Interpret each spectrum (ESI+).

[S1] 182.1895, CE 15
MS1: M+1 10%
BIG PEAKS [over 50%]: 182.1888 [C12H24N+ precursor] | MID-SIZE PEAKS [10 to 50%]: 83.0854 [C6H11+ (loss of C6H13N)],82.0507,55.0554 [C4H7+],100.1112 [C6H14N+ (loss of C6H10)],157.0642,166.0932 | SMALL PEAKS [up to 10%]: 98.0577
Annotation: Composition C12H24N+; not identified further. Class: Organonitrogen compounds. It comes off at 4.3 min.

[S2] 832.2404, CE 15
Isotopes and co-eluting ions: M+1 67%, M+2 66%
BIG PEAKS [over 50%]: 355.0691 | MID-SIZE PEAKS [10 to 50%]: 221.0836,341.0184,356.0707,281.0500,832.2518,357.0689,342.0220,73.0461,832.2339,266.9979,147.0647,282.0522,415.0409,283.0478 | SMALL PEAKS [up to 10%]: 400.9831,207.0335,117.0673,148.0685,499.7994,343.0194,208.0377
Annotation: Unassigned. It comes off at 4.3 min.

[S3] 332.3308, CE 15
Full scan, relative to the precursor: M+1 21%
BIG PEAKS [over 50%]: 332.3307 [C23H42N+ precursor] | MID-SIZE PEAKS [10 to 50%]: 240.2682 [C16H34N+ (loss of C7H8)],91.0536 [C7H7+] | SMALL PEAKS [up to 10%]: 241.2720,92.0578
Annotation: Benzyl-dimethyl-tetradecylammonium, CCCCCCCCCCCCCC[N+](C)(C)Cc1ccccc1 or a close isomer (C23H42N, [M]+). Class: Benzene and substituted derivatives. It comes off at 4.3 min.
Possible structures for C23H42N [M]+ (probability): Benzyl-dimethyl-tetradecylammonium, CCCCCCCCCCCCCC[N+](C)(C)Cc1ccccc1 (97%) | other (3%)

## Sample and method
Mass spectrometer: Waters SYNAPT G2-S
